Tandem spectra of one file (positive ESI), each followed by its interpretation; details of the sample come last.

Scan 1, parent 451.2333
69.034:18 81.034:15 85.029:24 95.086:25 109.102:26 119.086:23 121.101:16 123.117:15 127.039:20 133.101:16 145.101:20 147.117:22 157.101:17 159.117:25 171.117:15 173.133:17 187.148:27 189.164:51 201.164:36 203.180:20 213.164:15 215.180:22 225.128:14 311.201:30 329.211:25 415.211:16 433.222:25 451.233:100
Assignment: Ion formula probably C24H35O8+. RT = 330 s.
Fragment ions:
- 69.034 = C4H5O+
- 81.034 = C5H5O+
- 85.029 = C4H5O2+
- 95.086 = C7H11+
- 109.102 = C8H13+
- 119.086 = C9H11+
- 121.101 = C9H13+
- 123.117 = C9H15+
- 127.039 = C6H7O3+
- 133.101 = C10H13+
- 145.101 = C11H13+
- 147.117 = C11H15+
- 157.101 = C12H13+
- 159.117 = C12H15+
- 171.117 = C13H15+
- 173.133 = C13H17+
- 187.148 = C14H19+
- 189.164 = C14H21+
- 201.164 = C15H21+
- 203.180 = C15H23+
- 213.164 = C16H21+
- 215.180 = C16H23+
- 225.128 = C16H17O+
- 311.201 = C21H27O2+
- 329.211 = C21H29O3+
- 415.211 = C24H31O6+ (2 H2O lost)
- 451.233 = C24H35O8+ (precursor)

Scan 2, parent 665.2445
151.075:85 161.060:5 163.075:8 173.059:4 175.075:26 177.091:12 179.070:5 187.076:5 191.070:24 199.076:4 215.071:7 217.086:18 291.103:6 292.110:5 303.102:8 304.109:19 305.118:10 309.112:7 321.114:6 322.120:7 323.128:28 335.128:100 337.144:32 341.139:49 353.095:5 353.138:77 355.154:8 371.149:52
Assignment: Ion formula probably C32H41O15+. RT = 333 s.
Fragment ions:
- 151.075 = C9H11O2+
- 161.060 = C10H9O2+
- 163.075 = C10H11O2+
- 173.059 = C11H9O2+
- 175.075 = C11H11O2+
- 177.091 = C11H13O2+
- 179.070 = C10H11O3+
- 187.076 = C12H11O2+
- 191.070 = C11H11O3+
- 199.076 = C13H11O2+
- 215.071 = C13H11O3+
- 217.086 = C13H13O3+
- 291.103 = C19H15O3+
- 303.102 = C20H15O3+
- 305.118 = C20H17O3+
- 309.112 = C19H17O4+
- 321.114 = C20H17O4+
- 323.128 = C20H19O4+
- 335.128 = C21H19O4+
- 337.144 = C21H21O4+
- 341.139 = C20H21O5+
- 353.138 = C21H21O5+
- 355.154 = C21H23O5+
- 371.149 = C21H23O6+

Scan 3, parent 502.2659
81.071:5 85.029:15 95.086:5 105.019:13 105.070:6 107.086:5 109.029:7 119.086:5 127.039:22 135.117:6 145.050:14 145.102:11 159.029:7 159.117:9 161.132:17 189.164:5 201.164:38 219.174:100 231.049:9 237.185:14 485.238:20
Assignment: Ion C24H40NO10+, likely [M+NH4]+ of C24H36O10; structure open. RT = 343 s.
Fragment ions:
- 81.071 = C6H9+
- 85.029 = C4H5O2+
- 95.086 = C7H11+
- 105.019 = C3H5O4+
- 105.070 = C8H9+
- 107.086 = C8H11+
- 109.029 = C6H5O2+
- 119.086 = C9H11+
- 127.039 = C6H7O3+
- 135.117 = C10H15+
- 145.050 = C6H9O4+
- 145.102 = C11H13+
- 159.029 = C6H7O5+
- 159.117 = C12H15+
- 161.132 = C12H17+
- 189.164 = C14H21+
- 201.164 = C15H21+
- 219.174 = C15H23O+
- 237.185 = C15H25O2+
- 485.238 = C24H37O10+ (NH3 lost)

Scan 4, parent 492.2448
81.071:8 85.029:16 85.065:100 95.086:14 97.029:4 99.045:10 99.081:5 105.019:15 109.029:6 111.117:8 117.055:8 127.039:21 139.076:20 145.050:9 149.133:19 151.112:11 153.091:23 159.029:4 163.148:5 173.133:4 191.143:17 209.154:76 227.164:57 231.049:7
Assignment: Ion C22H38NO11+, likely [M+NH4]+ of C22H34O11; structure open. RT = 344 s.
Fragment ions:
- 81.071 = C6H9+
- 85.029 = C4H5O2+
- 85.065 = C5H9O+
- 95.086 = C7H11+
- 97.029 = C5H5O2+
- 99.045 = C5H7O2+
- 99.081 = C6H11O+
- 105.019 = C3H5O4+
- 109.029 = C6H5O2+
- 111.117 = C8H15+
- 117.055 = C5H9O3+
- 127.039 = C6H7O3+
- 139.076 = C8H11O2+
- 145.050 = C6H9O4+
- 149.133 = C11H17+
- 151.112 = C10H15O+
- 153.091 = C9H13O2+
- 159.029 = C6H7O5+
- 163.148 = C12H19+
- 173.133 = C13H17+
- 191.143 = C13H19O+
- 209.154 = C13H21O2+
- 227.164 = C13H23O3+

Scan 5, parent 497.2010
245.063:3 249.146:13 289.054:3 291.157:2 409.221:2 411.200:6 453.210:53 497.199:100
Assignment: Ion C22H34NaO11+, likely [M+Na]+ of C22H34O11; structure open. RT = 344 s.
Fragment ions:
- 245.063 = C8H14NaO7+
- 249.146 = C13H22NaO3+
- 289.054 = C9H14NaO9+
- 291.157 = C15H24NaO4+
- 409.221 = C20H34NaO7+ (C2O4 lost)
- 411.200 = C19H32NaO8+ (C3H2O3 lost)
- 453.210 = C21H34NaO9+ (CO2 lost)
- 497.199 = C22H34NaO11+ (precursor)

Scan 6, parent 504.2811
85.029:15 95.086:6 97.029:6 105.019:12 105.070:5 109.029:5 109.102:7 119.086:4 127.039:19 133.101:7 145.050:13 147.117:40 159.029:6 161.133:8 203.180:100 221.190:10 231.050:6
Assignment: Ion C24H42NO10+, likely [M+NH4]+ of C24H38O10; structure open. RT = 351 s.
Fragment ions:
- 85.029 = C4H5O2+
- 95.086 = C7H11+
- 97.029 = C5H5O2+
- 105.019 = C3H5O4+
- 105.070 = C8H9+
- 109.029 = C6H5O2+
- 109.102 = C8H13+
- 119.086 = C9H11+
- 127.039 = C6H7O3+
- 133.101 = C10H13+
- 145.050 = C6H9O4+
- 147.117 = C11H15+
- 159.029 = C6H7O5+
- 161.133 = C12H17+
- 203.180 = C15H23+
- 221.190 = C15H25O+
- 231.050 = C9H11O7+

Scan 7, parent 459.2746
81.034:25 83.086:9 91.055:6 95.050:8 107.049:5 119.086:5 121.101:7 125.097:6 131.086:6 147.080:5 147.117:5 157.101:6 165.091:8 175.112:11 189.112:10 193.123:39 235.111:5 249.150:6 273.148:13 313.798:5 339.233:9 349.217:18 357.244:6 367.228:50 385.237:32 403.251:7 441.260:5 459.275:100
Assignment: Ion formula C27H39O6+; adduct and structure open. RT = 354 s.
Fragment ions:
- 81.034 = C5H5O+
- 83.086 = C6H11+
- 91.055 = C7H7+
- 95.050 = C6H7O+
- 107.049 = C7H7O+
- 119.086 = C9H11+
- 121.101 = C9H13+
- 125.097 = C8H13O+
- 131.086 = C10H11+
- 147.080 = C10H11O+
- 147.117 = C11H15+
- 157.101 = C12H13+
- 165.091 = C10H13O2+
- 175.112 = C12H15O+
- 189.112 = C9H17O4+
- 193.123 = C12H17O2+
- 249.150 = C15H21O3+
- 339.233 = C23H31O2+
- 349.217 = C24H29O2+
- 357.244 = C23H33O3+
- 367.228 = C24H31O3+ (C3H8O3 lost)
- 385.237 = C24H33O4+ (C3H6O2 lost)
- 459.275 = C27H39O6+ (precursor)

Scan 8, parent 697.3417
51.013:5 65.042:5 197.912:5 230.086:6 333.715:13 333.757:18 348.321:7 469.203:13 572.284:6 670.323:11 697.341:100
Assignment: Unknown. RT = 366 s

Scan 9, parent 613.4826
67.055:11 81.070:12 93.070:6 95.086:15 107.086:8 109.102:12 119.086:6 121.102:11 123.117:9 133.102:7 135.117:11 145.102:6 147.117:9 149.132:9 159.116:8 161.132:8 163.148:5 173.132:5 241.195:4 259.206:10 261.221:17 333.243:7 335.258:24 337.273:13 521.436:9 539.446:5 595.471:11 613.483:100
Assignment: Ion C39H65O5+, likely [M+H]+ of C39H64O5; structure open. Likely class: Glycerolipids. RT = 450 s.
Fragment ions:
- 67.055 = C5H7+
- 81.070 = C6H9+
- 93.070 = C7H9+
- 95.086 = C7H11+
- 107.086 = C8H11+
- 109.102 = C8H13+
- 119.086 = C9H11+
- 121.102 = C9H13+
- 123.117 = C9H15+
- 133.102 = C10H13+
- 135.117 = C10H15+
- 145.102 = C11H13+
- 147.117 = C11H15+
- 149.132 = C11H17+
- 159.116 = C12H15+
- 161.132 = C12H17+
- 163.148 = C12H19+
- 173.132 = C13H17+
- 241.195 = C18H25+
- 259.206 = C18H27O+
- 261.221 = C18H29O+
- 333.243 = C21H33O3+
- 335.258 = C21H35O3+
- 521.436 = C36H57O2+ (C3H8O3 lost)
- 539.446 = C36H59O3+ (C3H6O2 lost)
- 613.483 = C39H65O5+ (precursor)

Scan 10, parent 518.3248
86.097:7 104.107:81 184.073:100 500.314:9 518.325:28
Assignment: lysophosphatidylcholine; LPC 18:3; C26H48NO7P; [M+H]+. The chain is known only by its carbons and double bonds. RT = 454 s.
Fragment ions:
- 86.097 = C5H12N+
- 104.107 = C5H14NO+
- 184.073 = C5H15NO4P+
- 500.314 = C26H47NO6P+ (H2O lost)
- 518.325 = C26H49NO7P+ (precursor)

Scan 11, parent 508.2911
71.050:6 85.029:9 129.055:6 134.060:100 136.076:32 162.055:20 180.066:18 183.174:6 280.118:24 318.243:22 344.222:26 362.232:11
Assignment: Ion C27H42NO8+, likely [M+H]+ of C27H41NO8; structure open. RT = 463 s.
Candidates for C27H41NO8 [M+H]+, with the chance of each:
- CCCCCCCCCCCC(=O)NC(=Cc1ccc(OC2OC(C)C(O)C(O)C2O)cc1)C(=O)O (in silico): 19%
- something else: 81%
Fragment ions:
- 71.050 = C4H7O+
- 85.029 = C4H5O2+
- 129.055 = C6H9O3+
- 134.060 = C8H8NO+
- 136.076 = C8H10NO+
- 162.055 = C9H8NO2+
- 180.066 = C9H10NO3+
- 183.174 = C12H23O+
- 280.118 = C14H18NO5+
- 318.243 = C20H32NO2+
- 344.222 = C21H30NO3+
- 362.232 = C21H32NO4+

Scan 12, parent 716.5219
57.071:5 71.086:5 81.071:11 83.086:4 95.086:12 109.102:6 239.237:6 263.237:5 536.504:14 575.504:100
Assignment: [M+H]+ of PE 34:2, C39H74NO8P (rule-based lipid annotation). Only the total of carbons and double bonds is known. RT = 469 s.
Fragment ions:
- 57.071 = C4H9+
- 71.086 = C5H11+
- 81.071 = C6H9+
- 83.086 = C6H11+
- 95.086 = C7H11+
- 109.102 = C8H13+
- 239.237 = C16H31O+
- 536.504 = C34H66NO3+
- 575.504 = C37H67O4+

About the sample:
Species: Liatris spicata
Instrument: Orbitrap Fusion
Setting: botanical garden, adult live plants
Material: leaf
Dataset: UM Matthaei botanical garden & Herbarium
